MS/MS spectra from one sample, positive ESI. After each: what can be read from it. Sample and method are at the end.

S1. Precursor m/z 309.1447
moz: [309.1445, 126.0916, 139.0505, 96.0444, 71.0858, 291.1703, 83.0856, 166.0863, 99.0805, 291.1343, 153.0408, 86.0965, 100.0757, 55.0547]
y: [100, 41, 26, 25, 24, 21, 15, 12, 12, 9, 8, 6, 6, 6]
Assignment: Ion formula probably C15H21N2O5+. Estimated probability 0.56. RT = 176 s.
Fragment ions: 309.1445 C15H21N2O5+ precursor; 291.1343 C15H19N2O4+ loss of H2O; 166.0863 C9H12NO2+; 139.0505 C6H7N2O2+; 126.0916 C7H12NO+; 100.0757 C5H10NO+; 99.0805 C6H11O+; 96.0444 C5H6NO+; 86.0965 C5H12N+; 83.0856 C6H11+; 71.0858 C5H11+; 55.0547 C4H7+

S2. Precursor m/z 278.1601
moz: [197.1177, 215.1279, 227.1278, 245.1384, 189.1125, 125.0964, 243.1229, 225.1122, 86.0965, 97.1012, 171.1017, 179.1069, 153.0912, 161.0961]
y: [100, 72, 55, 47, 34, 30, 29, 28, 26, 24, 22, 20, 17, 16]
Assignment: Ion formula C12H24NO6+; adduct and structure open. Estimated probability 0.97. RT = 174 s.
Fragment ions: 243.1229 C12H19O5+ loss of H2O + NH3; 225.1122 C12H17O4+ loss of 2 H2O + NH3; 215.1279 C11H19O4+ loss of CH5NO2; 197.1177 C11H17O3+ loss of CH7NO3; 189.1125 C9H17O4+ loss of C3H7NO2; 179.1069 C11H15O2+ loss of CH9NO4; 171.1017 C9H15O3+; 161.0961 C11H13O+; 153.0912 C9H13O2+; 125.0964 C8H13O+; 97.1012 C7H13+

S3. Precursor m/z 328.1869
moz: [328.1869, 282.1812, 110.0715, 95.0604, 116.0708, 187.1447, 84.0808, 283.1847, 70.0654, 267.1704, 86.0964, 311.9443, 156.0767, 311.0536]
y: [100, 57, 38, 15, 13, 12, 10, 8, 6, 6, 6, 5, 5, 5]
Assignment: Likely formula C15H25N3O5 ([M+H]+, ion C15H26N3O5+). Class: Carboxylic acids and derivatives. Estimated probability 0.86. RT = 79 s.
Fragment ions: 328.1869 C15H26N3O5+ precursor; 282.1812 C14H24N3O3+ loss of CH2O2; 267.1704 C14H23N2O3+ loss of CH3NO2; 187.1447 C9H19N2O2+; 156.0767 C6H10N3O2+; 116.0708 C5H10NO2+; 110.0715 C5H8N3+; 95.0604 C5H7N2+; 86.0964 C5H12N+; 84.0808 C5H10N+; 70.0654 C4H8N+
Chance of each structure for C15H25N3O5 [M+H]+: O=C(CCCCCCC(O)CO)NC(Cc1cnc[nH]1)C(=O)O (in silico): 0.11; something else: 0.89

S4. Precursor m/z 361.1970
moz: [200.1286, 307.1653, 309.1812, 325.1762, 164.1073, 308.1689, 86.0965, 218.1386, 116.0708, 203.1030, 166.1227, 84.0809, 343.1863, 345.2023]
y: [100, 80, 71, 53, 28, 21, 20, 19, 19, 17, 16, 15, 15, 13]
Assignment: Likely formula C16H28N2O7 ([M+H]+, ion C16H29N2O7+). Estimated probability 0.80. RT = 73 s.
Fragment ions: 343.1863 C16H27N2O6+ loss of H2O; 325.1762 C16H25N2O5+ loss of 2 H2O; 307.1653 C16H23N2O4+ loss of 3 H2O; 218.1386 C10H20NO4+; 203.1030 C8H15N2O4+; 200.1286 C10H18NO3+; 166.1227 C10H16NO+; 164.1073 C10H14NO+; 116.0708 C5H10NO2+; 86.0965 C5H12N+; 84.0809 C5H10N+

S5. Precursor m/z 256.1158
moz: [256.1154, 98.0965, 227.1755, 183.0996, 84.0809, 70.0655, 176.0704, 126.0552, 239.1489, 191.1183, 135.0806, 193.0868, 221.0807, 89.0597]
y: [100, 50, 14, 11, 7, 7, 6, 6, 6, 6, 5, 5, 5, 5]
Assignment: Likely formula C10H19NO5 ([M+Na]+, ion C10H19NNaO5+). Class: Carboxylic acids and derivatives. Another ion of the same compound would help confirm this. Estimated probability 0.93. RT = 111 s.
Fragment ions: 256.1154 C10H19NNaO5+ precursor; 183.0996 C8H16NaO3+ loss of C2H3NO2; 135.0806 C9H11O+; 126.0552 C6H8NO2+; 98.0965 C6H12N+; 89.0597 C4H9O2+; 84.0809 C5H10N+; 70.0655 C4H8N+

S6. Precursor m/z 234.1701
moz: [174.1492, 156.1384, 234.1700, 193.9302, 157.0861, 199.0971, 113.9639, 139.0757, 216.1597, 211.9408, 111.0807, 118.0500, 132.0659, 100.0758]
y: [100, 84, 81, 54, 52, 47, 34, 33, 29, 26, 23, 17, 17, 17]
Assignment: Ion formula C11H24NO4+; adduct and structure open. Estimated probability 0.94. RT = 122 s.
Fragment ions: 234.1700 C11H24NO4+ precursor; 216.1597 C11H22NO3+ loss of H2O; 174.1492 C9H20NO2+ loss of C2H4O2; 157.0861 C8H13O3+ loss of C3H11NO; 156.1384 C9H18NO+ loss of C2H6O3; 139.0757 C8H11O2+ loss of C3H13NO2; 132.0659 C5H10NO3+; 118.0500 C4H8NO3+; 111.0807 C7H11O+; 100.0758 C5H10NO+

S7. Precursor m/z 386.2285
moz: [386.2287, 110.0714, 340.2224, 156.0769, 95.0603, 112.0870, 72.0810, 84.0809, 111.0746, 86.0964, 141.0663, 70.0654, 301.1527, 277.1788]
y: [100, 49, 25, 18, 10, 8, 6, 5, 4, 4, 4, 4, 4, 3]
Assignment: Ion formula probably C18H32N3O6+. Class: Carboxylic acids and derivatives. Estimated probability 0.89. RT = 109 s.
Fragment ions: 386.2287 C18H32N3O6+ precursor; 340.2224 C17H30N3O4+ loss of CH2O2; 156.0769 C6H10N3O2+; 141.0663 C6H9N2O2+; 112.0870 C5H10N3+; 110.0714 C5H8N3+; 95.0603 C5H7N2+; 86.0964 C5H12N+; 84.0809 C5H10N+; 72.0810 C4H10N+; 70.0654 C4H8N+

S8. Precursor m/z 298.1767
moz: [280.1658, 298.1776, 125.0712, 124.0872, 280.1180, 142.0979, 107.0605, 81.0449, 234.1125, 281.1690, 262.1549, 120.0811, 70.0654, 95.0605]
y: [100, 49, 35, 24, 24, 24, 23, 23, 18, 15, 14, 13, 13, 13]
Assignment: Likely formula C14H23N3O4 ([M+H]+, ion C14H24N3O4+). Estimated probability 0.82. RT = 49 s.
Fragment ions: 298.1776 C14H24N3O4+ precursor; 280.1658 C14H22N3O3+ loss of H2O; 262.1549 C14H20N3O2+ loss of 2 H2O; 234.1125 C13H16NO3+ loss of CH8N2O; 142.0979 C6H12N3O+; 125.0712 C6H9N2O+; 124.0872 C6H10N3+; 120.0811 C8H10N+; 107.0605 C6H7N2+; 95.0605 C5H7N2+; 81.0449 C4H5N2+; 70.0654 C4H8N+
Chance of each structure for C14H23N3O4 [M+H]+: O=C(O)CCCCCCC(=O)NC(CO)Cc1cnc[nH]1 (in silico): 0.21; something else: 0.79

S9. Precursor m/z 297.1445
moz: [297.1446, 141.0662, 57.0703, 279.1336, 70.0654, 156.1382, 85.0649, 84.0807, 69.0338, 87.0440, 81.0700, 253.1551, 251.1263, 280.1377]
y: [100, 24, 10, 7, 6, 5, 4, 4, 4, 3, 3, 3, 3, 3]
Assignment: Ion formula C14H21N2O5+; adduct and structure open. Estimated probability 0.94. RT = 109 s.
Fragment ions: 297.1446 C14H21N2O5+ precursor; 279.1336 C14H19N2O4+ loss of H2O; 253.1551 C13H21N2O3+ loss of CO2; 156.1382 C9H18NO+; 141.0662 C6H9N2O2+; 87.0440 C4H7O2+; 85.0649 C5H9O+; 84.0807 C5H10N+; 81.0700 C6H9+; 70.0654 C4H8N+; 69.0338 C4H5O+; 57.0703 C4H9+

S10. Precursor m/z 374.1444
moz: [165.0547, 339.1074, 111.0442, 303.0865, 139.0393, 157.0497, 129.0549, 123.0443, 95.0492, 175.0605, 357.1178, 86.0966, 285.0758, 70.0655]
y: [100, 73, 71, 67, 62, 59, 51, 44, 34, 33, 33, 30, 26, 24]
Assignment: Ion formula C16H24NO9+; adduct and structure open. Class: Organooxygen compounds. Estimated probability 1.00. RT = 124 s.
Fragment ions: 357.1178 C16H21O9+ loss of NH3; 339.1074 C16H19O8+ loss of H2O + NH3; 303.0865 C16H15O6+ loss of H9NO3; 285.0758 C16H13O5+ loss of H11NO4; 175.0605 C7H11O5+; 165.0547 C9H9O3+; 157.0497 C7H9O4+; 139.0393 C7H7O3+; 129.0549 C6H9O3+; 123.0443 C7H7O2+; 111.0442 C6H7O2+; 95.0492 C6H7O+

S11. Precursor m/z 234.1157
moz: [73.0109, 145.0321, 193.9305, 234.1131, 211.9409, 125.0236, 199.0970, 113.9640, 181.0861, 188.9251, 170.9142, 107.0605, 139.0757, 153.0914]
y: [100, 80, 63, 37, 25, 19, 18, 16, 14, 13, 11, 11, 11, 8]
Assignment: Ion formula C10H20NO3S+; adduct and structure open. Class: Carboxylic acids and derivatives. Estimated probability 0.98. RT = 48 s.
Fragment ions: 153.0914 C9H13O2+ loss of CH7NOS; 145.0321 C6H9O2S+ loss of C4H11NO; 139.0757 C8H11O2+ loss of C2H9NOS; 125.0236 C6H5O3+; 73.0109 C3H5S+

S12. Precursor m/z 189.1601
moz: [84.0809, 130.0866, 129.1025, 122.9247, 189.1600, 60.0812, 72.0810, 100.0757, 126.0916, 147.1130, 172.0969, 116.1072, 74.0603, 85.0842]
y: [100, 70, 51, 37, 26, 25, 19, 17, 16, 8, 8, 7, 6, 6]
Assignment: Ion formula C9H21N2O2+; adduct and structure open. Class: Carboxylic acids and derivatives. Estimated probability 1.00. RT = 15 s.
Fragment ions: 189.1600 C9H21N2O2+ precursor; 147.1130 C6H15N2O2+ loss of C3H6; 130.0866 C6H12NO2+ loss of C3H9N; 129.1025 C6H13N2O+ loss of C3H8O; 126.0916 C7H12NO+ loss of C2H9NO; 116.1072 C6H14NO+ loss of C3H7NO; 100.0757 C5H10NO+ loss of C4H11NO; 84.0809 C5H10N+; 74.0603 C3H8NO+; 72.0810 C4H10N+; 60.0812 C3H10N+

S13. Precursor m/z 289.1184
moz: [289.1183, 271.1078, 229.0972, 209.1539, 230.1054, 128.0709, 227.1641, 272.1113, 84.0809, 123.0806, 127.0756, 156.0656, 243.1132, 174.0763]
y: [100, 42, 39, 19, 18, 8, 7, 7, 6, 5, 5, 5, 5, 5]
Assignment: Likely formula C15H16N2O4 ([M+H]+, ion C15H17N2O4+). Estimated probability 0.91. RT = 161 s.
Fragment ions: 289.1183 C15H17N2O4+ precursor; 271.1078 C15H15N2O3+ loss of H2O; 243.1132 C14H15N2O2+ loss of CH2O2; 230.1054 C13H14N2O2+•; 229.0972 C13H13N2O2+ loss of C2H4O2; 174.0763 C7H12NO4+; 156.0656 C7H10NO3+; 128.0709 C6H10NO2+; 127.0756 C7H11O2+; 123.0806 C8H11O+; 84.0809 C5H10N+

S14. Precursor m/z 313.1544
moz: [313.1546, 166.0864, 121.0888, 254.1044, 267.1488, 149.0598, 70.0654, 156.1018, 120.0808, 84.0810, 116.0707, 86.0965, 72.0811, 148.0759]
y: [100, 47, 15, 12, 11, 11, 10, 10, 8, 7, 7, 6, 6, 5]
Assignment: Likely formula C18H20N2O3 ([M+H]+, ion C18H21N2O3+). Class: Carboxylic acids and derivatives. Estimated probability 0.92. RT = 113 s.
Fragment ions: 313.1546 C18H21N2O3+ precursor; 267.1488 C17H19N2O+ loss of CH2O2; 254.1044 C15H14N2O2+•; 166.0864 C9H12NO2+; 156.1018 C8H14NO2+; 149.0598 C9H9O2+; 148.0759 C9H10NO+; 121.0888 C8H11N+•; 120.0808 C8H10N+; 116.0707 C5H10NO2+; 86.0965 C5H12N+; 84.0810 C5H10N+; 72.0811 C4H10N+; 70.0654 C4H8N+
Chance of each structure for C18H20N2O3 [M+H]+: Phe-Phe, NC(Cc1ccccc1)C(=O)NC(Cc1ccccc1)C(=O)O: 0.13; something else: 0.87

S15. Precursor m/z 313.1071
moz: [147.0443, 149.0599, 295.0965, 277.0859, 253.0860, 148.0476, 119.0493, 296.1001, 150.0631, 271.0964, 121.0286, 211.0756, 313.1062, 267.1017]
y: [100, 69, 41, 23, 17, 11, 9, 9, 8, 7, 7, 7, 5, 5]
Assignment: Ion formula C18H17O5+; adduct and structure open. Estimated probability 1.00. RT = 180 s.
Fragment ions: 313.1062 C18H17O5+ precursor; 295.0965 C18H15O4+ loss of H2O; 277.0859 C18H13O3+ loss of 2 H2O; 271.0964 C16H15O4+ loss of C2H2O; 267.1017 C17H15O3+ loss of CH2O2; 253.0860 C16H13O3+ loss of C2H4O2; 211.0756 C14H11O2+; 149.0599 C9H9O2+; 147.0443 C9H7O2+; 121.0286 C7H5O2+; 119.0493 C8H7O+

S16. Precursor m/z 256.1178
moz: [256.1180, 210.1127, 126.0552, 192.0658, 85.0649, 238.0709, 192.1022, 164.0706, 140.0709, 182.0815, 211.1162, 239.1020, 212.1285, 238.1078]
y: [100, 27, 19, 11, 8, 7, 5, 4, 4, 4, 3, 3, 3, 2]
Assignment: Likely formula C12H17NO5 ([M+H]+, ion C12H18NO5+). Estimated probability 0.78. RT = 33 s.
Fragment ions: 256.1180 C12H18NO5+ precursor; 238.1078 C12H16NO4+ loss of H2O; 212.1285 C11H18NO3+ loss of CO2; 210.1127 C11H16NO3+ loss of CH2O2; 192.1022 C11H14NO2+ loss of CH2O2 + H2O; 192.0658 C10H10NO3+ loss of C2H8O2; 182.0815 C9H12NO3+ loss of C3H6O2; 164.0706 C9H10NO2+ loss of C3H8O3; 140.0709 C7H10NO2+; 126.0552 C6H8NO2+; 85.0649 C5H9O+

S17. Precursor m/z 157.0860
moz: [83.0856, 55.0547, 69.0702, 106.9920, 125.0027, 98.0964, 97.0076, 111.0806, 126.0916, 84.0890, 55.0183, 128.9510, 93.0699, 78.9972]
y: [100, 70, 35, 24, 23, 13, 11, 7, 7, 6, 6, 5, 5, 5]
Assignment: Ion formula C8H13O3+; adduct and structure open. Possibly formed in the source. Estimated probability 1.00. RT = 159 s.
Fragment ions: 111.0806 C7H11O+ loss of CH2O2; 93.0699 C7H9+ loss of CH2O2 + H2O; 83.0856 C6H11+ loss of C2H2O3; 69.0702 C5H9+ loss of C3H4O3; 55.0547 C4H7+; 55.0183 C3H3O+

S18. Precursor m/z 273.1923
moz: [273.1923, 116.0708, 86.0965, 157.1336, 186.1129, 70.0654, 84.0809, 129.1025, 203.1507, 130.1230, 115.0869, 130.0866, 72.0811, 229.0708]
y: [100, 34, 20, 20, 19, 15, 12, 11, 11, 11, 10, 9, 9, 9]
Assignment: Likely formula C12H24N4O3 ([M+H]+, ion C12H25N4O3+). Class: Carboxylic acids and derivatives. Estimated probability 0.84. RT = 37 s.
Fragment ions: 273.1923 C12H25N4O3+ precursor; 203.1507 C8H19N4O2+ loss of C4H6O; 186.1129 C9H16NO3+ loss of C3H9N3; 157.1336 C8H17N2O+; 130.1230 C7H16NO+; 130.0866 C6H12NO2+; 129.1025 C6H13N2O+; 116.0708 C5H10NO2+; 115.0869 C5H11N2O+; 86.0965 C5H12N+; 84.0809 C5H10N+; 72.0811 C4H10N+; 70.0654 C4H8N+

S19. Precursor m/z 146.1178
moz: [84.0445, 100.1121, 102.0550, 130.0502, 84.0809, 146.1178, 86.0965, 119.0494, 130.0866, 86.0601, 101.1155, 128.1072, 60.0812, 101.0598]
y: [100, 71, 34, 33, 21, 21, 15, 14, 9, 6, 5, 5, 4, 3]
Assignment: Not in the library, but it fragments like a known compound (CC(O)CNC(C)C(=O)O) offset by -1.9793 = +CH2 -O. Likely C7H15NO2, observed as [M+H]+. The scaffold is a hypothesis. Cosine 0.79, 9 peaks. RT = 21 s.
Fragment ions: 146.1178 C7H16NO2+ precursor; 130.0866 C6H12NO2+ loss of CH4; 128.1072 C7H14NO+ loss of H2O; 102.0550 C4H8NO2+ loss of C3H8; 100.1121 C6H14N+ loss of CH2O2; 86.0965 C5H12N+ loss of C2H4O2; 84.0809 C5H10N+ loss of C2H6O2; 84.0445 C4H6NO+ loss of C3H10O

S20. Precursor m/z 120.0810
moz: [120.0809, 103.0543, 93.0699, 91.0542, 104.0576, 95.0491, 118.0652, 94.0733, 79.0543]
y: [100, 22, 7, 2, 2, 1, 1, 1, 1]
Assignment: Ion formula C8H10N+; adduct and structure open. Estimated probability 1.00. RT = 31 s.
Fragment ions: 120.0809 C8H10N+ precursor; 103.0543 C8H7+ loss of NH3; 93.0699 C7H9+ loss of HCN; 91.0542 C7H7+ loss of CH3N

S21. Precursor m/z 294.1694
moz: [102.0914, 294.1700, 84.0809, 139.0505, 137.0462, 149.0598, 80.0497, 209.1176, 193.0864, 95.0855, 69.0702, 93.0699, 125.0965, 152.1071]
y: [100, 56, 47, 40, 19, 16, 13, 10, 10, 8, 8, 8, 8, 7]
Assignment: Ion formula C16H24NO4+; adduct and structure open. Estimated probability 0.99. RT = 169 s.
Fragment ions: 294.1700 C16H24NO4+ precursor; 209.1176 C12H17O3+ loss of C4H7NO; 193.0864 C11H13O3+; 152.1071 C9H14NO+; 149.0598 C9H9O2+; 125.0965 C8H13O+; 102.0914 C5H12NO+; 95.0855 C7H11+; 93.0699 C7H9+; 84.0809 C5H10N+; 80.0497 C5H6N+; 69.0702 C5H9+

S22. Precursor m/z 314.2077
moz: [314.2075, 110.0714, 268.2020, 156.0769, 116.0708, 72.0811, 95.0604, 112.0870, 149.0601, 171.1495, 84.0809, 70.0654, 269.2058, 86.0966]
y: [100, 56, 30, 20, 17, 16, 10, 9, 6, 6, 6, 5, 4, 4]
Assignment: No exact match. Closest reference: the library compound, CCCCCCCCC(=O)NC(Cc1c[nH]cn1)C(=O)O ([M+H]+ 296.1969), shifted by +18.0106 (+H2O). That gives C15H28N3O4+. Treat the relationship as a lead only. RT = 63 s.
Fragment ions: 314.2075 C15H28N3O4+ precursor; 268.2020 C14H26N3O2+ loss of CH2O2; 156.0769 C6H10N3O2+; 116.0708 C5H10NO2+; 112.0870 C5H10N3+; 110.0714 C5H8N3+; 95.0604 C5H7N2+; 86.0966 C5H12N+; 84.0809 C5H10N+; 72.0811 C4H10N+; 70.0654 C4H8N+

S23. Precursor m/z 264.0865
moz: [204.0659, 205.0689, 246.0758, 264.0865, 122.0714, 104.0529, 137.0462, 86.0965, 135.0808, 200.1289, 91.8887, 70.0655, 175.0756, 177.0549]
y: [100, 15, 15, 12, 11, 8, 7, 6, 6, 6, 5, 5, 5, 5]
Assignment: Likely formula C13H13NO5 ([M+H]+, ion C13H14NO5+). Estimated probability 0.71. RT = 112 s.
Fragment ions: 264.0865 C13H14NO5+ precursor; 246.0758 C13H12NO4+ loss of H2O; 204.0659 C11H10NO3+ loss of C2H4O2; 177.0549 C10H9O3+ loss of C3H5NO2; 175.0756 C11H11O2+ loss of C2H3NO3; 135.0808 C9H11O+; 70.0655 C4H8N+

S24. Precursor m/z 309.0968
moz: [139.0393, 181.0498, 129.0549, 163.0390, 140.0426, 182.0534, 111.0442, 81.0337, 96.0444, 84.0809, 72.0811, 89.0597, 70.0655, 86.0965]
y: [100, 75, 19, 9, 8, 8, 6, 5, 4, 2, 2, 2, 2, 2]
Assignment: Ion formula probably C15H17O7+. Estimated probability 0.88. RT = 146 s.
Fragment ions: 181.0498 C9H9O4+; 163.0390 C9H7O3+; 139.0393 C7H7O3+; 129.0549 C6H9O3+; 111.0442 C6H7O2+; 81.0337 C5H5O+

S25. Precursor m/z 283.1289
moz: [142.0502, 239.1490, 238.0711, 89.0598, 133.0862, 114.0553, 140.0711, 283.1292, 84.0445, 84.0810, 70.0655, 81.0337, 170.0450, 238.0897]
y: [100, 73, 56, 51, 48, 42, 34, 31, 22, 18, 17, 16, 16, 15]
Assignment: Ion formula C13H19N2O5+; adduct and structure open. Estimated probability 0.93. RT = 62 s.
Fragment ions: 283.1292 C13H19N2O5+ precursor; 238.0711 C11H12NO5+ loss of C2H7N; 170.0450 C7H8NO4+; 142.0502 C6H8NO3+; 140.0711 C7H10NO2+; 133.0862 C6H13O3+; 114.0553 C5H8NO2+; 89.0598 C4H9O2+; 84.0810 C5H10N+; 84.0445 C4H6NO+; 81.0337 C5H5O+; 70.0655 C4H8N+

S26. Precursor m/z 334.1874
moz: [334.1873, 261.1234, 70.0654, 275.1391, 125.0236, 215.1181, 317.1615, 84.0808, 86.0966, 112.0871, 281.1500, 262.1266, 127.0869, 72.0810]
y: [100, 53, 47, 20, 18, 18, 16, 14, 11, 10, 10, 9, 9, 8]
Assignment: C16H24N5O3+ fits the precursor and fragments; [M+H]+ of C16H23N5O3. Structure not assigned. RT = 40 s.
Fragment ions: 334.1873 C16H24N5O3+ precursor; 317.1615 C16H21N4O3+ loss of NH3; 275.1391 C15H19N2O3+ loss of CH5N3; 261.1234 C14H17N2O3+ loss of C2H7N3; 215.1181 C13H15N2O+; 127.0869 C6H11N2O+; 125.0236 C6H5O3+; 112.0871 C5H10N3+; 86.0966 C5H12N+; 84.0808 C5H10N+; 72.0810 C4H10N+; 70.0654 C4H8N+

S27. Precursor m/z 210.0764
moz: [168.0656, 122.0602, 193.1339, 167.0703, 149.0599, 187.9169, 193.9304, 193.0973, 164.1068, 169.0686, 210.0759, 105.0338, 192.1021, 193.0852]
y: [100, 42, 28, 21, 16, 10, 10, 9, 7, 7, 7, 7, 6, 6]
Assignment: Likely formula C10H11NO4 ([M+H]+, ion C10H12NO4+). Estimated probability 0.95. RT = 110 s.
Fragment ions: 210.0759 C10H12NO4+ precursor; 168.0656 C8H10NO3+ loss of C2H2O; 167.0703 C9H11O3+ loss of HNCO; 149.0599 C9H9O2+ loss of CH3NO2; 122.0602 C7H8NO+ loss of C3H4O3; 105.0338 C7H5O+

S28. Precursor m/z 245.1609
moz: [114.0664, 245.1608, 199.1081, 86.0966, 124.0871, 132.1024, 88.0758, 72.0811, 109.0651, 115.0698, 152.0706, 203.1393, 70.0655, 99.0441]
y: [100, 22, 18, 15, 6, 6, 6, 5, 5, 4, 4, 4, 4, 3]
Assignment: Likely formula C10H20N4O3 ([M+H]+, ion C10H21N4O3+). Class: Carboxylic acids and derivatives. Estimated probability 0.93. RT = 71 s.
Fragment ions: 245.1608 C10H21N4O3+ precursor; 199.1081 C9H15N2O3+ loss of CH6N2; 152.0706 C8H10NO2+ loss of C2H11N3O; 132.1024 C6H14NO2+; 124.0871 C6H10N3+; 114.0664 C4H8N3O+; 109.0651 C7H9O+; 88.0758 C4H10NO+; 86.0966 C5H12N+; 72.0811 C4H10N+
Chance of each structure for C10H20N4O3 [M+H]+: CCC(C)C(NC(=O)CN(C)C(=N)N)C(=O)O: 0.06; CC(C)CC(NC(=O)CN(C)C(=N)N)C(=O)O: 0.05; something else: 0.89

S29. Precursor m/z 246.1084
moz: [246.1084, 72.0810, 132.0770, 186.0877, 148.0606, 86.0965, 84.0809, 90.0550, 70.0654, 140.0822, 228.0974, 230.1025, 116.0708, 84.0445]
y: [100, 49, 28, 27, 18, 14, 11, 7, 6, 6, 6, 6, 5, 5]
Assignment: Ion formula C9H16N3O5+; adduct and structure open. Estimated probability 0.96. RT = 18 s.
Fragment ions: 246.1084 C9H16N3O5+ precursor; 228.0974 C9H14N3O4+ loss of H2O; 186.0877 C7H12N3O3+ loss of C2H4O2; 148.0606 C5H10NO4+ loss of C4H6N2O; 140.0822 C6H10N3O+; 132.0770 C4H10N3O2+; 116.0708 C5H10NO2+; 90.0550 C3H8NO2+; 86.0965 C5H12N+; 84.0809 C5H10N+; 84.0445 C4H6NO+; 72.0810 C4H10N+; 70.0654 C4H8N+

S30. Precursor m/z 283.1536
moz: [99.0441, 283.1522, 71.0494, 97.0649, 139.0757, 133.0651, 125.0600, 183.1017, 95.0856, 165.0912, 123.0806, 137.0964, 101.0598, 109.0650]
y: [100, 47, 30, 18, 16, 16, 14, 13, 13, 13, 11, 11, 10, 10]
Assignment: Ion formula C15H23O5+; adduct and structure open. Estimated probability 0.99. RT = 180 s.
Fragment ions: 283.1522 C15H23O5+ precursor; 183.1017 C10H15O3+; 165.0912 C10H13O2+; 139.0757 C8H11O2+; 137.0964 C9H13O+; 133.0651 C9H9O+; 125.0600 C7H9O2+; 123.0806 C8H11O+; 109.0650 C7H9O+; 101.0598 C5H9O2+; 99.0441 C5H7O2+; 97.0649 C6H9O+; 95.0856 C7H11+; 71.0494 C4H7O+

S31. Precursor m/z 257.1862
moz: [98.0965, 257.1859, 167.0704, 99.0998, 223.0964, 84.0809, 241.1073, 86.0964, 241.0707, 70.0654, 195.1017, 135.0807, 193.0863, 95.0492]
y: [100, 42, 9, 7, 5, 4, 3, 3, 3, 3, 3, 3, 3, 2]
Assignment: Likely formula C13H24N2O3 ([M+H]+, ion C13H25N2O3+). Class: Carboxylic acids and derivatives. Estimated probability 0.93. RT = 124 s.
Fragment ions: 257.1859 C13H25N2O3+ precursor; 98.0965 C6H12N+

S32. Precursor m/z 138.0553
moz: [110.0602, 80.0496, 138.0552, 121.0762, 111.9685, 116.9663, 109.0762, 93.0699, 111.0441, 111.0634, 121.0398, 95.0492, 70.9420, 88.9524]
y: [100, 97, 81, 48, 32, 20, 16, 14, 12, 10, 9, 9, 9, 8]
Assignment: Ion formula C7H8NO2+; adduct and structure open. Estimated probability 0.96. RT = 41 s.
Fragment ions: 138.0552 C7H8NO2+ precursor; 111.0441 C6H7O2+ loss of HCN; 110.0602 C6H8NO+ loss of CO; 95.0492 C6H7O+ loss of HNCO; 80.0496 C5H6N+ loss of C2H2O2

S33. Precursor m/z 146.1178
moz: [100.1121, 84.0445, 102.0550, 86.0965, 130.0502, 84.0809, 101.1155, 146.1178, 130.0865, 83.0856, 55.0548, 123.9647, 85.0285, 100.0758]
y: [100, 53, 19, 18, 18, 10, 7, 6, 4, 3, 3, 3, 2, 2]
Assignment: Level 3: related to the [M+H]+ ion of a known compound, CC(O)CNC(C)C(=O)O, with +CH2 -O (-1.9793 Da). Ion C7H16NO2+, neutral C7H15NO2. The scaffold is a hypothesis. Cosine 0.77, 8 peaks. RT = 47 s.
Fragment ions: 146.1178 C7H16NO2+ precursor; 130.0865 C6H12NO2+ loss of CH4; 102.0550 C4H8NO2+ loss of C3H8; 100.1121 C6H14N+ loss of CH2O2; 100.0758 C5H10NO+ loss of C2H6O; 86.0965 C5H12N+ loss of C2H4O2; 84.0809 C5H10N+ loss of C2H6O2; 84.0445 C4H6NO+ loss of C3H10O

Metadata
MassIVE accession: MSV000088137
